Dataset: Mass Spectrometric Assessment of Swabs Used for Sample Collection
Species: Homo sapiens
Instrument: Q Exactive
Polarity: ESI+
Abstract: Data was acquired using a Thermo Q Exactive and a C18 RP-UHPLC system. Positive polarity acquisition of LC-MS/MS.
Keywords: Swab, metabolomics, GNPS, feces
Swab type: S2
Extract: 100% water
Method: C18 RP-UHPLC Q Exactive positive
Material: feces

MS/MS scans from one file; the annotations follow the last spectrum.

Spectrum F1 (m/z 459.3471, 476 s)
peak_mz = 55.0547 | int = 2 / peak_mz = 57.0703 | int = 3 / peak_mz = 69.0702 | int = 10 | assignment = C5H9+ / peak_mz = 71.0858 | int = 3 / peak_mz = 81.0700 | int = 7 | assignment = C6H9+ / peak_mz = 83.0858 | int = 3 / peak_mz = 89.0598 | int = 27 / peak_mz = 95.0857 | int = 9 | assignment = C7H11+ / peak_mz = 97.1013 | int = 6 | assignment = C7H13+ / peak_mz = 109.1013 | int = 4 / peak_mz = 111.1167 | int = 4 | assignment = C8H15+ / peak_mz = 121.1015 | int = 2 / peak_mz = 133.0860 | int = 15 / peak_mz = 135.1166 | int = 2 / peak_mz = 149.0963 | int = 6 | assignment = C10H13O+ / peak_mz = 163.1126 | int = 2 / peak_mz = 165.0912 | int = 100 | assignment = C10H13O2+ / peak_mz = 166.0946 | int = 2 / peak_mz = 177.0909 | int = 7 | assignment = C11H13O2+ / peak_mz = 191.1078 | int = 6 / peak_mz = 199.1123 | int = 3 / peak_mz = 203.1073 | int = 4 / peak_mz = 205.1224 | int = 14 | assignment = C13H17O2+ / peak_mz = 219.1377 | int = 2 / peak_mz = 231.1385 | int = 2 / peak_mz = 413.3416 | int = 11 | assignment = C28H45O2+ loss of CH2O2 / peak_mz = 441.3374 | int = 6 | assignment = C29H45O3+ loss of H2O
Spectrum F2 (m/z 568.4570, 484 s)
peak_mz = 55.0864 | int = 5 / peak_mz = 57.0703 | int = 8 | assignment = C4H9+ / peak_mz = 71.0859 | int = 9 | assignment = C5H11+ / peak_mz = 81.0700 | int = 13 | assignment = C6H9+ / peak_mz = 84.0810 | int = 9 | assignment = C5H10N+ / peak_mz = 87.0441 | int = 8 | assignment = C4H7O2+ / peak_mz = 89.0599 | int = 8 / peak_mz = 95.0855 | int = 8 | assignment = C7H11+ / peak_mz = 102.0913 | int = 41 | assignment = C5H12NO+ / peak_mz = 123.1168 | int = 70 | assignment = C9H15+ / peak_mz = 146.8945 | int = 8 / peak_mz = 311.2935 | int = 55 | assignment = C20H39O2+ / peak_mz = 368.3515 | int = 100 | assignment = C23H46NO2+ / peak_mz = 369.3573 | int = 10 / peak_mz = 418.4305 | int = 8
Spectrum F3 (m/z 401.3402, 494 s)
peak_mz = 57.0704 | int = 2 | assignment = C4H9+ / peak_mz = 69.0702 | int = 6 | assignment = C5H9+ / peak_mz = 81.0697 | int = 4 | assignment = C6H9+ / peak_mz = 95.0855 | int = 6 | assignment = C7H11+ / peak_mz = 97.1013 | int = 5 | assignment = C7H13+ / peak_mz = 109.1013 | int = 4 | assignment = C8H13+ / peak_mz = 136.0519 | int = 5 / peak_mz = 137.0598 | int = 100 | assignment = C8H9O2+ / peak_mz = 138.0682 | int = 8 / peak_mz = 150.0679 | int = 2 / peak_mz = 151.0760 | int = 4 | assignment = C9H11O2+ / peak_mz = 163.0755 | int = 27 | assignment = C10H11O2+ / peak_mz = 177.0912 | int = 38 | assignment = C11H13O2+ / peak_mz = 178.0951 | int = 8 / peak_mz = 191.1069 | int = 16 | assignment = C12H15O2+ / peak_mz = 401.3386 | int = 11 | assignment = C27H45O2+ (precursor)
Spectrum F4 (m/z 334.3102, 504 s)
peak_mz = 55.0546 | int = 3 | assignment = C4H7+ / peak_mz = 57.0704 | int = 11 | assignment = C4H9+ / peak_mz = 62.9780 | int = 1 / peak_mz = 67.0545 | int = 10 | assignment = C5H7+ / peak_mz = 69.0702 | int = 5 | assignment = C5H9+ / peak_mz = 74.0966 | int = 2 | assignment = C4H12N+ / peak_mz = 81.0335 | int = 3 | assignment = C5H5O+ / peak_mz = 81.0701 | int = 12 | assignment = C6H9+ / peak_mz = 83.0859 | int = 3 | assignment = C6H11+ / peak_mz = 93.0699 | int = 2 | assignment = C7H9+ / peak_mz = 95.0855 | int = 12 | assignment = C7H11+ / peak_mz = 109.1012 | int = 7 | assignment = C8H13+ / peak_mz = 123.1163 | int = 1 | assignment = C9H15+ / peak_mz = 135.1168 | int = 2 | assignment = C10H15+ loss of C12H25NO / peak_mz = 147.1173 | int = 2 | assignment = C11H15+ loss of C11H25NO / peak_mz = 154.1230 | int = 1 | assignment = C9H16NO+ loss of C13H24 / peak_mz = 334.3105 | int = 100 | assignment = C22H40NO+ (precursor)
Spectrum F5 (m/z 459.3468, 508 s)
peak_mz = 55.0547 | int = 4 / peak_mz = 57.0703 | int = 4 / peak_mz = 69.0702 | int = 9 | assignment = C5H9+ / peak_mz = 81.0701 | int = 7 | assignment = C6H9+ / peak_mz = 83.0856 | int = 6 | assignment = C6H11+ / peak_mz = 89.0597 | int = 16 / peak_mz = 95.0854 | int = 9 | assignment = C7H11+ / peak_mz = 97.1014 | int = 5 | assignment = C7H13+ / peak_mz = 109.1009 | int = 6 | assignment = C8H13+ / peak_mz = 133.0860 | int = 6 / peak_mz = 135.1168 | int = 2 / peak_mz = 137.0963 | int = 4 / peak_mz = 149.0962 | int = 8 | assignment = C10H13O+ / peak_mz = 165.0911 | int = 100 | assignment = C10H13O2+ / peak_mz = 166.0948 | int = 4 / peak_mz = 175.1117 | int = 3 / peak_mz = 177.0910 | int = 7 | assignment = C11H13O2+ / peak_mz = 191.1068 | int = 9 | assignment = C12H15O2+ / peak_mz = 203.1072 | int = 7 | assignment = C13H15O2+ / peak_mz = 205.1224 | int = 16 | assignment = C13H17O2+ / peak_mz = 231.1385 | int = 2 / peak_mz = 309.2781 | int = 5 | assignment = C20H37O2+ loss of C9H10O2 / peak_mz = 413.3422 | int = 9 | assignment = C28H45O2+ loss of CH2O2 / peak_mz = 414.3471 | int = 3 / peak_mz = 441.3370 | int = 5 | assignment = C29H45O3+ loss of H2O / peak_mz = 459.3439 | int = 3 | assignment = C29H47O4+ (precursor)
Spectrum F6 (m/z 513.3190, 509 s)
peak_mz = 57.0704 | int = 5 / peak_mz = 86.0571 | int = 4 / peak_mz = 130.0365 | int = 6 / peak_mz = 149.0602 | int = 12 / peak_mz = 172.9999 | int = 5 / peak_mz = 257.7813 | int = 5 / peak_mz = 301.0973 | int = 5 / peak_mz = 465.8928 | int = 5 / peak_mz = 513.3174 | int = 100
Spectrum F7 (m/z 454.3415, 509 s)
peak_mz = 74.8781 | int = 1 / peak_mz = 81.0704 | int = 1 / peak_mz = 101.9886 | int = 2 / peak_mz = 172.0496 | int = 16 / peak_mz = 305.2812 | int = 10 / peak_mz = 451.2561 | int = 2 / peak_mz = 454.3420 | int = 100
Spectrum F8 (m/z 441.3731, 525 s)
peak_mz = 57.0705 | int = 2 / peak_mz = 69.0702 | int = 3 | assignment = C5H9+ / peak_mz = 81.0701 | int = 6 | assignment = C6H9+ / peak_mz = 93.0698 | int = 2 | assignment = C7H9+ / peak_mz = 95.0857 | int = 11 | assignment = C7H11+ / peak_mz = 97.1011 | int = 2 / peak_mz = 107.0857 | int = 3 | assignment = C8H11+ / peak_mz = 109.1010 | int = 7 | assignment = C8H13+ / peak_mz = 119.0854 | int = 3 | assignment = C9H11+ / peak_mz = 121.1014 | int = 5 | assignment = C9H13+ / peak_mz = 123.1170 | int = 6 | assignment = C9H15+ / peak_mz = 133.1011 | int = 3 | assignment = C10H13+ / peak_mz = 135.0809 | int = 2 | assignment = C9H11O+ / peak_mz = 135.1170 | int = 8 | assignment = C10H15+ / peak_mz = 137.1328 | int = 2 | assignment = C10H17+ / peak_mz = 149.0962 | int = 7 | assignment = C10H13O+ / peak_mz = 149.1326 | int = 2 | assignment = C11H17+ / peak_mz = 159.1168 | int = 2 / peak_mz = 161.1323 | int = 3 | assignment = C12H17+ / peak_mz = 163.1483 | int = 2 | assignment = C12H19+ / peak_mz = 177.1640 | int = 3 | assignment = C13H21+ / peak_mz = 189.1634 | int = 5 | assignment = C14H21+ / peak_mz = 191.1794 | int = 3 | assignment = C14H23+ / peak_mz = 215.1805 | int = 2 | assignment = C16H23+ / peak_mz = 233.1907 | int = 2 | assignment = C16H25O+ / peak_mz = 235.1686 | int = 3 | assignment = C15H23O2+ / peak_mz = 287.2372 | int = 6 | assignment = C20H31O+ loss of C10H18O / peak_mz = 441.3730 | int = 100 | assignment = C30H49O2+ (precursor)

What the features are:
F1 (459.3471): Ion C29H47O4+, likely [M+H]+ of C29H46O4; structure open. Likely class: Prenol lipids.
Candidates for C29H46O4 [M+H]+, with the chance of each: CC(=CCCC(C)CCCC(C)CCCC1(C)CCc2c(C)c(O)c(C)c(C)c2O1)C(=O)O (in silico) (0.12); Cc1c(C)c2c(c(C=O)c1O)CCC(C)(C(=O)CCC(C)CCCC(C)CCCC(C)C)O2 (0.03); other (0.85)
F2 (568.4570): Composition C33H62NO6+; not identified further. Likely class: Fatty Acyls.
F3 (401.3402): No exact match. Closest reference: delta-Tocopherol, Cc1cc(O)cc2c1OC(C)(CCCC(C)CCCC(C)CCCC(C)C)CC2 ([M+H]+ 403.3571), shifted by -2.0157 (-H2). 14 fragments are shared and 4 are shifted. Formula C27H44O2, [M+H]+. Suggests two fewer hydrogens (one more ring or double bond). Treat the relationship as a lead only.
F4 (334.3102): Composition C22H40NO+; not identified further.
F5 (459.3468): Composition C29H47O4+; not identified further. Likely class: Prenol lipids.
F6 (513.3190): Unassigned.
F7 (454.3415): Unassigned.
F8 (441.3731): C30H48O2, seen as [M+H]+. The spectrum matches 11-oxo-alpha-amyrin, C1=C2C3C(C)C(C)CCC3(C)CCC2(C)C2(C)CCC3C(C)(C)C(O)CCC3(C)C2C1=O (MSI level 2).
